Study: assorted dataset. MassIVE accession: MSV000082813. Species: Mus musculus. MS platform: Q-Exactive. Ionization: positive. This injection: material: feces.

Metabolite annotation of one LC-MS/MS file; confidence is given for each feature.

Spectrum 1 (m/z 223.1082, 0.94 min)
86.0966 2
120.0812 100 C8H10N+ phenylalanine immonium
121.0844 9
136.0763 2
149.0601 2 C9H9O2+ (*C(Cc1ccccc1)C(=O)O)
166.0866 55 C9H12NO2+ (*NC(Cc1ccccc1)C(=O)O)
167.0899 6
177.1027 18 C10H13N2O+ loss of CH2O2
178.1060 2
223.1080 3 C11H15N2O3+ precursor
What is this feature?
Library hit: Glycyl-L-phenylalanine; C11H14N2O3; [M+H]+; NCC(=O)NC(Cc1ccccc1)C(=O)O.

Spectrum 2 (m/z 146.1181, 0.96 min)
84.0446 13 C4H6NO+ loss of C3H10O
84.0810 18 C5H10N+ loss of C2H6O2
86.0966 100 C5H12N+ loss of C2H4O2
87.0999 6
100.1123 4 C6H14N+ loss of CH2O2
102.0552 4
123.9649 4
130.0504 6
130.0868 6 C6H12NO2+ loss of CH4
146.1181 5 C7H16NO2+ precursor
What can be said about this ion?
Ion formula C7H16NO2+; adduct and structure open. Class: Carboxylic acids and derivatives.

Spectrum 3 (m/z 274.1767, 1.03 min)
72.0812 20 C4H10N+
84.0810 8 C5H10N+
86.0967 61 C5H12N+
115.0870 100 C5H11N2O+
121.0653 45 C8H9O+
129.1028 10 C6H13N2O+
132.1025 51 C6H14NO2+
143.0821 66 C6H11N2O2+
157.1339 14 C8H17N2O+
203.1397 21 C9H19N2O3+ loss of C3H5NO
Identity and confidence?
Ion C12H24N3O4+, likely [M+H]+ of C12H23N3O4; structure open.

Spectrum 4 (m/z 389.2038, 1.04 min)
83.0606 29 C4H7N2+
84.0446 74 C4H6NO+
86.0966 98 C5H12N+
129.0663 29 C5H9N2O2+
132.1025 100 C6H14NO2+
195.0773 25 C9H11N2O3+
212.1036 60 C9H14N3O3+
240.0982 36 C10H14N3O4+
241.0823 21 C10H13N2O5+
371.1931 40 C16H27N4O6+ loss of H2O
Which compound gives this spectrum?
Ion C16H29N4O7+, likely [M+H]+ of C16H28N4O7; structure open. Class: Carboxylic acids and derivatives.
Ranked candidates for C16H28N4O7 [M+H]+: 0.34 Gln-Glu-Leu, CC(C)CC(NC(=O)C(CCC(=O)O)NC(=O)C(N)CCC(N)=O)C(=O)O | 0.09 Gln-Glu-Ile, CCC(C)C(NC(=O)C(CCC(=O)O)NC(=O)C(N)CCC(N)=O)C(=O)O | 0.08 Glu-Gln-Leu, CC(C)CC(NC(=O)C(CCC(N)=O)NC(=O)C(N)CCC(=O)O)C(=O)O | 0.49 other

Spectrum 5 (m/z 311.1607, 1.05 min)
60.0449 3 C2H6NO+
84.0810 24 C5H10N+
86.0966 7 C5H12N+
126.0918 6 C7H12NO+
130.0868 13 C6H12NO2+
140.0712 26 C7H10NO2+
154.0866 3 C8H12NO2+
224.1285 3 C12H18NO3+ loss of C3H5NO2
269.1500 6 C13H21N2O4+ loss of C2H2O
311.1606 100 C15H23N2O5+ precursor
Which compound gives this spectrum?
Ion C15H23N2O5+, likely [M+H]+ of C15H22N2O5; structure open. Class: Carboxylic acids and derivatives.
Ranked candidates for C15H22N2O5 [M+H]+: 0.07 COc1cn(CCCCC(NC(C)=O)C(=O)O)c(C)cc1=O (in silico) | 0.03 CCc1c(O)c(=O)ccn1CCCCC(NC(C)=O)C(=O)O (in silico) | 0.90 other

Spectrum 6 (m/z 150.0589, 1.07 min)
56.0500 89 C3H6N+ loss of C2H6O2S
61.0112 31 C2H5S+ loss of C3H7NO2
100.0246 44
102.0552 28 C4H8NO2+ loss of CH4S
104.0531 100 C4H10NS+ loss of CH2O2
105.0036 20
118.0353 16
128.0197 81
133.0323 71 C5H9O2S+ loss of NH3
146.0303 15
Annotation?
C5H11NO2S, seen as [M+H]+; assigned to Methionine, CSCCC(N)C(=O)O. Class: Carboxylic acids and derivatives.
Ranked candidates for C5H11NO2S [M+H]+: 0.95 Methionine, CSCCC(N)C(=O)O | 0.05 other

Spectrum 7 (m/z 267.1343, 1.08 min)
56.0501 9 C3H6N+
74.0604 100 C3H8NO+
86.0966 4 C5H12N+
120.0812 39 C8H10N+ phenylalanine immonium
166.0867 52 C9H12NO2+ (*NC(Cc1ccccc1)C(=O)O)
167.0900 5
221.1288 8 C12H17N2O2+ loss of CH2O2
249.1237 4 C13H17N2O3+ loss of H2O
250.1441 4
267.1342 16 C13H19N2O4+ precursor
Identity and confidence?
[M+H]+ of H-Thr-Phe-OH (C13H18N2O4); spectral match. CC(O)C(N)C(=O)NC(Cc1ccccc1)C(=O)O. Class: Carboxylic acids and derivatives.

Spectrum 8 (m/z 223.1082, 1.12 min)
84.0810 6 C5H10N+
113.9641 4
120.0813 100 C8H10N+
121.0846 9
141.9592 5
159.9695 6
166.0867 57 C9H12NO2+ loss of C2H3NO
167.0900 6
177.1028 19 C10H13N2O+ loss of CH2O2
207.1134 9
What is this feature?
Tentative: Glycyl-L-phenylalanine (C11H14N2O3, [M+H]+), NCC(=O)NC(Cc1ccccc1)C(=O)O, or a close isomer.

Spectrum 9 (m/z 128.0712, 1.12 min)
55.0548 21 C4H7+ loss of C2H3NO2
69.0339 17 C4H5O+ loss of C2H5NO
82.0654 100 C5H8N+ loss of CH2O2
83.0494 12 C5H7O+ loss of CH3NO
84.0446 59 C4H6NO+ loss of C2H4O
84.0810 21 C5H10N+ loss of CO2
86.0066 8
100.0759 12 C5H10NO+ loss of CO
111.0444 7 C6H7O2+ loss of NH3
128.0712 63 C6H10NO2+ precursor
Best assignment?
Ion C6H10NO2+, likely [M+H]+ of C6H9NO2; structure open.
Ranked candidates for C6H11NO3 [M+H-H2O]+: 0.10 Allysine, NC(CCCC=O)C(=O)O | 0.05 5-oxo-norleucine, CC(=O)CCC(N)C(=O)O | 0.85 other

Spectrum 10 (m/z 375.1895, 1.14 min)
72.0812 41 C4H10N+
86.0967 100 C5H12N+
127.0508 74 C5H7N2O2+
132.1025 91 C6H14NO2+
145.0614 29 C5H9N2O3+
173.0563 59 C6H9N2O4+
198.0883 25 C8H12N3O3+
203.1398 82 C9H19N2O3+
244.0932 51 C9H14N3O5+
311.1720 26 C14H23N4O4+ loss of CH2O2 + H2O
Annotation?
Ion C15H27N4O7+, likely [M+H]+ of C15H26N4O7; structure open.

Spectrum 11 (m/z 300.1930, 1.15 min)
70.0655 22 C4H8N+
72.0812 10 C4H10N+
86.0967 15 C5H12N+
114.0666 100 C4H8N3O+
116.0710 6
130.0869 12 C6H12NO2+
141.1029 7 C7H13N2O+
166.0615 4
169.0975 5 C8H13N2O2+
229.1551 11 C11H21N2O3+ loss of C3H5NO
Identity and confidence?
Ion C14H26N3O4+, likely [M+H]+ of C14H25N3O4; structure open.
Ranked candidates for C14H25N3O4 [M+H]+: 0.14 Ala-Ile-Pro, CCC(C)C(NC(=O)C(C)N)C(=O)N1CCCC1C(=O)O | 0.86 other

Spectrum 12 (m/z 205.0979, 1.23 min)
118.0655 8 C8H8N+ loss of C3H5NO2
129.0551 5
132.0813 4 C9H10N+ loss of C2H3NO2
144.0813 13 C10H10N+ loss of CH3NO2
146.0605 78 C9H8NO+ loss of C2H5NO
147.0638 8
159.0919 8 C10H11N2+ loss of CH2O2
170.0604 4 C11H8NO+ loss of H2O + NH3
188.0713 100 C11H10NO2+ loss of NH3
189.0747 13
Best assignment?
[M+H]+ of Tryptophan (C11H12N2O2); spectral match. NC(Cc1c[nH]c2ccccc12)C(=O)O Alternative with the same formula: O=C(O)CNCc1c[nH]c2ccccc12.

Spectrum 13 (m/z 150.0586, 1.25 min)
56.0500 86 C3H6N+ loss of C2H6O2S
61.0111 33 C2H5S+ loss of C3H7NO2
100.0246 37
102.0552 28 C4H8NO2+ loss of CH4S
104.0531 100 C4H10NS+ loss of CH2O2
105.0702 18
107.0494 28
121.0652 16
128.0197 80
133.0324 68 C5H9O2S+ loss of NH3
Annotation?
C5H11NO2S, seen as [M+H]+; assigned to Methionine, CSCCC(N)C(=O)O. Class: Carboxylic acids and derivatives.
Ranked candidates for C5H11NO2S [M+H]+: 0.94 Methionine, CSCCC(N)C(=O)O | 0.06 other

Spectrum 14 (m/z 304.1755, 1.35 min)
60.0813 27 C3H10N+
70.0655 21 C4H8N+
72.0812 32 C4H10N+
85.0286 90 C4H5O2+
86.0966 37 C5H12N+
125.0602 40 C7H9O2+
143.0708 62 C7H11O3+
161.0811 25 C7H13O4+
245.1025 22 C11H17O6+ loss of C3H9N
304.1762 100 C14H26NO6+ precursor
Best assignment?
Fragments are those of a acylcarnitine. Mass fits CAR 7:1;O2, C14H25NO6, as [M+H]+. The places of the oxygens and of any double bond are not determined.

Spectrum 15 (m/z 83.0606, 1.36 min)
53.0028 6
55.0548 16
56.0501 100 C3H6N+ loss of HCN
59.0497 7
67.0547 6
71.0295 44
72.0284 8
74.0968 4
80.0346 8
83.0606 31 C4H7N2+ precursor
Annotation?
Ion C4H7N2+, likely [M+H]+ of C4H6N2; structure open.
Ranked candidates for C4H6N2 [M+H]+: 0.32 Fomepizole, Cc1cn[nH]c1 | 0.06 4-methylimidazole, Cc1cnc[nH]1 | 0.62 other

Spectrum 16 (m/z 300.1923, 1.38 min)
70.0655 23 C4H8N+
72.0811 6 C4H10N+
86.0966 54 C5H12N+
114.0666 7 C4H8N3O+
116.0709 100 C5H10NO2+
117.0742 6
157.1338 46 C8H17N2O+
158.1370 4
185.1291 10 C9H17N2O2+
199.1813 4
Best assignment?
Ion C14H26N3O4+, likely [M+H]+ of C14H25N3O4; structure open. Class: Carboxylic acids and derivatives.
Ranked candidates for C14H25N3O4 [M+H]+: 0.34 Ala-Ile-Pro, CCC(C)C(NC(=O)C(C)N)C(=O)N1CCCC1C(=O)O | 0.09 Ala-Leu-Pro, CC(C)CC(NC(=O)C(C)N)C(=O)N1CCCC1C(=O)O | 0.04 Leu-Ala-Pro, CC(C)CC(N)C(=O)NC(C)C(=O)N1CCCC1C(=O)O | 0.53 other

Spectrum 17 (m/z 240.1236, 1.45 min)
84.0810 12 C5H10N+
86.0966 22 C5H12N+
108.0447 23 C6H6NO+
126.0555 25 C6H8NO2+
140.0712 22 C7H10NO2+
156.0770 11
181.0865 18 C10H13O3+ loss of C2H5NO
195.1025 11 C11H15O3+ loss of CH3NO
222.1130 11 C12H16NO3+ loss of H2O
240.1234 100 C12H18NO4+ precursor
Identity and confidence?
Ion formula C12H18NO4+; adduct and structure open.

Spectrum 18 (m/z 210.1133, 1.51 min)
69.0703 6 C5H9+
70.0656 4 C4H8N+
86.0966 3 C5H12N+
96.0446 39 C5H6NO+
114.0667 4
120.0813 7 C8H10N+ loss of C3H6O3
123.0809 4 C8H11O+ loss of C3H5NO2
151.0758 4 C9H11O2+ loss of C2H5NO
182.0453 5
210.1132 100 C11H16NO3+ precursor
What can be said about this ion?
Ion formula C11H16NO3+; adduct and structure open.

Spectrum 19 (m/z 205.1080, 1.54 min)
81.0702 17 C6H9+
95.0857 28 C7H11+
105.0702 11 C8H9+
123.0809 100 C8H11O+ loss of CH6O4
141.0916 19 C8H13O2+ loss of CH2O2 + H2O
146.0606 71
151.0758 46 C9H11O2+ loss of 3 H2O
169.0863 22 C9H13O3+ loss of 2 H2O
187.0972 21 C9H15O4+ loss of H2O
188.0713 85
What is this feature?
Ion C9H17O5+, likely [M+H]+ of C9H16O5; structure open.
Ranked candidates for C9H16O5 [M+H]+: 0.15 4-hydroxynonanedioic acid, O=C(O)CCCCC(O)CCC(=O)O | 0.08 3-hydroxynonanedioic acid, O=C(O)CCCCCC(O)CC(=O)O (in silico) | 0.07 2-hydroxynonanedioic acid, O=C(O)CCCCCCC(O)C(=O)O | 0.70 other

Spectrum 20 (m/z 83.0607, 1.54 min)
53.0028 9
55.0548 17
56.0500 100 C3H6N+ loss of HCN
59.0497 9
67.0547 5
71.0295 31
72.0283 6
74.0968 8
80.0346 7
83.0607 29 C4H7N2+ precursor
Which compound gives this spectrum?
Ion C4H7N2+, likely [M+H]+ of C4H6N2; structure open.
Ranked candidates for C4H6N2 [M+H]+: 0.32 Fomepizole, Cc1cn[nH]c1 | 0.06 4-methylimidazole, Cc1cnc[nH]1 | 0.62 other

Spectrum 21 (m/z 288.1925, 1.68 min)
72.0812 37 C4H10N+
86.0966 43 C5H12N+
120.0813 5 C8H10N+
129.1028 100 C6H13N2O+
130.1062 6
130.1232 11 C7H16NO+
132.1025 22 C6H14NO2+
143.1185 14 C7H15N2O+
157.0974 23 C7H13N2O2+
157.1338 5 C8H17N2O+
Best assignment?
Ion C13H26N3O4+, likely [M+H]+ of C13H25N3O4; structure open.
Ranked candidates for C13H25N3O4 [M+H]+: 0.32 Gly-Val-Leu, CC(C)CC(NC(=O)C(NC(=O)CN)C(C)C)C(=O)O | 0.07 Gly-Val-Ile, CCC(C)C(NC(=O)C(NC(=O)CN)C(C)C)C(=O)O | 0.61 other

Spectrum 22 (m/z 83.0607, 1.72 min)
55.0548 32
56.0501 100 C3H6N+ loss of HCN
57.0705 7
59.0497 10
60.0449 2
61.0290 2
67.0546 4
71.0295 7
74.0968 7
83.0606 24 C4H7N2+ precursor
Which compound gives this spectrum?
Ion C4H7N2+, likely [M+H]+ of C4H6N2; structure open.
Ranked candidates for C4H6N2 [M+H]+: 0.32 Fomepizole, Cc1cn[nH]c1 | 0.06 4-methylimidazole, Cc1cnc[nH]1 | 0.62 other

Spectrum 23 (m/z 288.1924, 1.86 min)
55.0548 5 C4H7+
72.0812 100 C4H10N+
86.0967 41 C5H12N+
120.0813 7 C8H10N+
129.1028 33 C6H13N2O+
130.1232 10 C7H16NO+
132.1025 22 C6H14NO2+
143.1185 15 C7H15N2O+
157.0974 22 C7H13N2O2+
189.1241 23 C8H17N2O3+ loss of C5H9NO
What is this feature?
Ion C13H26N3O4+, likely [M+H]+ of C13H25N3O4; structure open. Class: Polypeptides.
Ranked candidates for C13H25N3O4 [M+H]+: 0.36 Val-Gly-Ile, CCC(C)C(NC(=O)CNC(=O)C(N)C(C)C)C(=O)O | 0.09 Val-Gly-Leu, CC(C)CC(NC(=O)CNC(=O)C(N)C(C)C)C(=O)O | 0.55 other

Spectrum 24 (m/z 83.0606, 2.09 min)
53.0027 7
55.0548 19
56.0500 100 C3H6N+ loss of HCN
59.0497 10
67.0546 3
71.0294 22
72.0282 10
74.0968 8
80.0347 9
83.0607 30 C4H7N2+ precursor
What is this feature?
Ion C4H7N2+, likely [M+H]+ of C4H6N2; structure open.
Ranked candidates for C4H6N2 [M+H]+: 0.32 Fomepizole, Cc1cn[nH]c1 | 0.06 4-methylimidazole, Cc1cnc[nH]1 | 0.62 other

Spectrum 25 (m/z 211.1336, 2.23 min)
69.0703 13 C5H9+ (*CC=CCC)
93.0700 15 C7H9+
105.0702 13 C8H9+
133.1017 100
135.1174 29
147.1173 25 C11H15+ loss of CH2O2 + H2O
151.1121 70 C10H15O+ (*C1CCC(=O)C1CC=CCC)
155.0706 18 C8H11O3+ (*CC1C(=O)CCC1CC(=O)O)
193.1232 28 C12H17O2+ loss of H2O
211.1335 19 C12H19O3+ precursor
Identity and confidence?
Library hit: Jasmonic acid; C12H18O3; [M+H]+; CCC=CCC1C(=O)CCC1CC(=O)O.

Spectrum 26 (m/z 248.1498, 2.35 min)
101.0600 33 C5H9O2+
111.0445 34 C6H7O2+
121.1017 32
148.1126 48
149.0966 100 C10H13O+ loss of CH9NO4
150.1282 32 C10H16N+ loss of CH6O5
167.1072 83 C10H15O2+ loss of CH7NO3
177.0917 36 C11H13O2+ loss of H9NO3
195.1026 77 C11H15O3+ loss of 2 H2O + NH3
213.1129 61 C11H17O4+ loss of H2O + NH3
Identity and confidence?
Ion formula C11H22NO5+; adduct and structure open.

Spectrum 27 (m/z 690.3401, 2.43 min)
70.0655 41 C4H8N+
72.0812 5 C4H10N+
86.0967 15 C5H12N+
116.0710 15 C5H10NO2+
120.0813 5 C8H10N+
213.1241 100 C10H17N2O3+
214.1277 10
301.1223 5
311.1066 4
329.1172 7
Best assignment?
Ion formula C30H52N5O11S+; adduct and structure open.

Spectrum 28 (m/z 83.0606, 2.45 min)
55.0548 21
56.0501 100 C3H6N+ loss of HCN
57.0265 2
57.0705 5
59.0497 20
61.0289 2
67.0547 4
74.0604 4
74.0968 14
83.0606 39 C4H7N2+ precursor
Identity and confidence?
Ion formula C4H7N2+; adduct and structure open. Class: Azoles. May be an in-source fragment.

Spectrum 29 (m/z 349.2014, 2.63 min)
86.0971 13
95.0857 14 C7H11+
123.1172 10 C9H15+
225.1641 28 C17H21+
243.1747 47 C17H23O+
244.1780 9
289.1802 100 C18H25O3+ loss of C2H4O2
290.1836 21
331.1907 10 C20H27O4+ loss of H2O
349.2002 19 C20H29O5+ precursor
Best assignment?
Precursor ion composition C20H29O5+; no structure assigned.

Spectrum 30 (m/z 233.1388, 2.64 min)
91.0544 19 C7H7+
107.0858 17 C8H11+
109.1015 31 C8H13+
133.1018 100
151.1122 74 C10H15O+ loss of CH6O4
161.0963 20 C11H13O+ loss of H8O4
179.1072 28 C11H15O2+ loss of 3 H2O
201.1157 16
215.1282 44 C11H19O4+ loss of H2O
216.1393 21
Best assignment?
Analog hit: Hydroxysebacic acid | O=C(O)CCCCCCC(O)CC(=O)O | [M+H]+ | delta +14.0157 | +CH2. That gives C11H20O5 ([M+H]+). The link is tentative.

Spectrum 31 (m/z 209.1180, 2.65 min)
67.0547 28 C5H7+
95.0493 29 C6H7O+
107.0494 62 C7H7O+
121.1016 30
124.0762 59
131.0861 32 C10H11+ loss of C2H6O3
145.1017 57 C11H13+ loss of CH2O2 + H2O
163.1120 36 C11H15O+ loss of CH2O2
173.0967 52 C12H13O+ loss of 2 H2O
191.1074 100 C12H15O2+ loss of H2O
Annotation?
Ion formula C12H17O3+; adduct and structure open.

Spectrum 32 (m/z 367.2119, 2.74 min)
227.1434 34
243.1747 15 C17H23O+
245.1540 38 C16H21O2+
275.1646 16 C17H23O3+ loss of C3H8O3
289.1803 35 C18H25O3+ loss of C2H6O3
291.1595 100 C17H23O4+ loss of C3H8O2
292.1629 20
331.1908 20 C20H27O4+ loss of 2 H2O
349.2012 16 C20H29O5+ loss of H2O
367.2096 23 C20H31O6+ precursor
Annotation?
Ion formula C20H31O6+; adduct and structure open.

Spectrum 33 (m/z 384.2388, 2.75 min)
84.0810 27
147.0810 19 C10H11O+
180.1025 16 C10H14NO2+
229.1592 21
267.1749 22 C19H23O+
275.1647 100 C17H23O3+
285.1855 27 C19H25O2+ loss of CH9NO4
291.1596 19 C17H23O4+ loss of C3H11NO2
331.1910 23 C20H27O4+ loss of 2 H2O + NH3
349.2017 35 C20H29O5+ loss of H2O + NH3
Identity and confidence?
Tentative composition C20H34NO6+.

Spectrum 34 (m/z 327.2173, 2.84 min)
67.0547 49 C5H7+
81.0702 100 C6H9+
93.0701 65 C7H9+
95.0857 80 C7H11+
105.0702 48 C8H9+
107.0859 66 C8H11+
109.1016 52 C8H13+
121.1016 49
125.0966 54 C8H13O+
291.1959 69 C18H27O3+ loss of 2 H2O
What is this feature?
Ion formula C18H31O5+; adduct and structure open.

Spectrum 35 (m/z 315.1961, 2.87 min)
59.0497 38 C3H7O+
149.0965 37 C10H13O+
155.0859 40 C12H11+
195.1178 54 C15H15+
211.1488 44 C16H19+
227.1435 44 C16H19O+ loss of C4H8O2
251.1798 57 C19H23+ loss of CH2O2 + H2O
269.1905 85 C19H25O+ loss of CH2O2
297.1853 42 C20H25O2+ loss of H2O
315.1959 100 C20H27O3+ precursor
Best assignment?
The ion is best explained as C20H27O3+.

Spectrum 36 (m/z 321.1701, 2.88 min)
95.0857 9 C7H11+
187.1124 11 C13H15O+
229.1591 9 C16H21O+ loss of C2H4O4
231.1383 12 C15H19O2+ loss of C3H6O3
257.1540 100 C17H21O2+ loss of CH2O2 + H2O
258.1575 20
259.1332 13 C16H19O3+ loss of C2H6O2
275.1645 11 C17H23O3+ loss of CH2O2
303.1595 9 C18H23O4+ loss of H2O
321.1696 10 C18H25O5+ precursor
Which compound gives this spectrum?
Ion C18H25O5+, likely [M+H]+ of C18H24O5; structure open.

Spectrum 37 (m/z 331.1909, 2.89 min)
81.0701 18 C6H9+
95.0857 20 C7H11+
107.0858 28 C8H11+
121.1016 17
147.0809 35 C10H11O+
149.0965 19 C10H13O+
267.1747 33 C19H23O+ loss of CH2O2 + H2O
269.1904 20 C19H25O+ loss of CH2O3
285.1852 35 C19H25O2+ loss of CH2O2
331.1908 100 C20H27O4+ precursor
Best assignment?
Ion formula C20H27O4+; adduct and structure open.

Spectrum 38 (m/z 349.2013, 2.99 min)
81.0701 16 C6H9+
95.0857 25 C7H11+
225.1641 35 C17H21+
243.1747 52 C17H23O+
285.1853 22 C19H25O2+ loss of CH2O2 + H2O
289.1802 100 C18H25O3+ loss of C2H4O2
290.1836 20
303.1961 16 C19H27O3+ loss of CH2O2
331.1908 36 C20H27O4+ loss of H2O
349.2015 41 C20H29O5+ precursor
What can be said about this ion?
Ion formula C20H29O5+; adduct and structure open.
